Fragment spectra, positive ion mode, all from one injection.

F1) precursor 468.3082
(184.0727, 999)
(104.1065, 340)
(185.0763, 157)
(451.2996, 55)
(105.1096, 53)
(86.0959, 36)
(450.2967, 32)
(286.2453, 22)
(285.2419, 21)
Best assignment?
lysophosphatidylcholine; LPC 14:0; C22H46NO7P; [M+H]+. Retention 8.6 min.
Peaks: 104.1065 C5H14NO+ | 184.0727 C5H15NO4P+

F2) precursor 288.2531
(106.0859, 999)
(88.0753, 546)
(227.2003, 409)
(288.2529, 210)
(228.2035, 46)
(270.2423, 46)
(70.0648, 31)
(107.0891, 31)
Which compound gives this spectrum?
Level 2: Lauryl diethanolamide | C16H33NO3 | [M+H]+ | CCCCCCCCCCCC(=O)N(CCO)CCO The spectrum does not place double bonds or branches. Compound class: Fatty Acyls. Retention 8.6 min.
Peaks: 70.0648 C4H8N+ | 88.0753 C4H10NO+ | 106.0859 C4H12NO2+ | 227.2003 C14H27O2+ | 270.2423 C16H32NO2+ | 288.2529 C16H34NO3+ (precursor)

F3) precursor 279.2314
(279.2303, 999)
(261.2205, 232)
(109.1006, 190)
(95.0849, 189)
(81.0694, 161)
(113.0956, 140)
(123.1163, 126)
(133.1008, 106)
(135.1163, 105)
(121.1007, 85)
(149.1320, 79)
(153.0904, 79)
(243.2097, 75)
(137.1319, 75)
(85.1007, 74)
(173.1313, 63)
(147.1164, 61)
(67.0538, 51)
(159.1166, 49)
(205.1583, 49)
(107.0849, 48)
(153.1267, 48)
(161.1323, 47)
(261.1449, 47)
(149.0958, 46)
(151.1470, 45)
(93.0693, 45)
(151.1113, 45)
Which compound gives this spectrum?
Ion formula C18H31O2+; adduct and structure open. Estimated probability 1.00. Retention 8.7 min.
Peaks: 67.0538 C5H7+ | 81.0694 C6H9+ | 85.1007 C6H13+ | 93.0693 C7H9+ | 95.0849 C7H11+ | 107.0849 C8H11+ | 109.1006 C8H13+ | 113.0956 C7H13O+ | 121.1007 C9H13+ | 123.1163 C9H15+ | 135.1163 C10H15+ | 137.1319 C10H17+ | 147.1164 C11H15+ | 149.0958 C10H13O+ | 149.1320 C11H17+ | 151.1113 C10H15O+ | 151.1470 C11H19+ | 153.0904 C9H13O2+ | 153.1267 C10H17O+ | 161.1323 C12H17+ | 205.1583 C14H21O+ | 243.2097 C18H27+ | 261.2205 C18H29O+ | 279.2303 C18H31O2+ (precursor)

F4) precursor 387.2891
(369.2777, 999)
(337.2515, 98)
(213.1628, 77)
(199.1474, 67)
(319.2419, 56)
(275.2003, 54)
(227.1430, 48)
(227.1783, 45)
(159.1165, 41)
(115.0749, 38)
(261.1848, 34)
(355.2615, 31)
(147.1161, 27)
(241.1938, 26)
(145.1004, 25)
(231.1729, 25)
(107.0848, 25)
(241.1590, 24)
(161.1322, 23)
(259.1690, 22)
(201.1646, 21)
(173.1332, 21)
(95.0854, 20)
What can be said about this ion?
Ion formula C25H39O3+; adduct and structure open. Likely class: Steroids and steroid derivatives. Estimated probability 1.00. Retention 8.8 min.
Peaks: 159.1165 C12H15+ | 199.1474 C15H19+ | 213.1628 C16H21+ | 227.1430 C16H19O+ | 227.1783 C17H23+ | 275.2003 C18H27O2+ | 337.2515 C24H33O+ | 369.2777 C25H37O2+

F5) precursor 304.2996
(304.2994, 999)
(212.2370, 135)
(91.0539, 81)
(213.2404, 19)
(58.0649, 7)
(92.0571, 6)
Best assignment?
Benzododecinium, CCCCCCCCCCCC[N+](C)(C)Cc1ccccc1 or a close isomer (C21H38N, [M]+). Likely class: Benzene and substituted derivatives. Estimated probability 0.93. Retention 8.8 min.
Peaks: 58.0649 C3H8N+ | 91.0539 C7H7+ | 212.2370 C14H30N+ | 304.2994 C21H38N+ (precursor)
Chance of each structure for C21H38N [M]+: 0.93 Benzododecinium, CCCCCCCCCCCC[N+](C)(C)Cc1ccccc1 | 0.07 other

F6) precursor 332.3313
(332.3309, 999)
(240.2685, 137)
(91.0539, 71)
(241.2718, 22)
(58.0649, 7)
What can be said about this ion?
Benzyl-dimethyl-tetradecylammonium, CCCCCCCCCCCCCC[N+](C)(C)Cc1ccccc1 or a close isomer (C23H42N, [M]+). Likely class: Benzene and substituted derivatives. Estimated probability 0.95. Retention 9.3 min.
Peaks: 58.0649 C3H8N+ | 91.0539 C7H7+ | 240.2685 C16H34N+ | 332.3309 C23H42N+ (precursor)
Chance of each structure for C23H42N [M]+: 0.95 Benzyl-dimethyl-tetradecylammonium, CCCCCCCCCCCCCC[N+](C)(C)Cc1ccccc1 | 0.05 other

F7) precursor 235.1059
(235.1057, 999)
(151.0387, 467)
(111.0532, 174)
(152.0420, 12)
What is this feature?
Unassigned. Retention 8.9 min.

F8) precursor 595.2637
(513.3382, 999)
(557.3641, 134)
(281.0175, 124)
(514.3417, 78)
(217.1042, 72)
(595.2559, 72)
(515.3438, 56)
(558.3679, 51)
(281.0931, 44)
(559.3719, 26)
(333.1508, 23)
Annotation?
Unknown. Retention 9.1 min.

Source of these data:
Source given for the study: environmental samples
Instrument: LTQ Orbitrap Elite
Study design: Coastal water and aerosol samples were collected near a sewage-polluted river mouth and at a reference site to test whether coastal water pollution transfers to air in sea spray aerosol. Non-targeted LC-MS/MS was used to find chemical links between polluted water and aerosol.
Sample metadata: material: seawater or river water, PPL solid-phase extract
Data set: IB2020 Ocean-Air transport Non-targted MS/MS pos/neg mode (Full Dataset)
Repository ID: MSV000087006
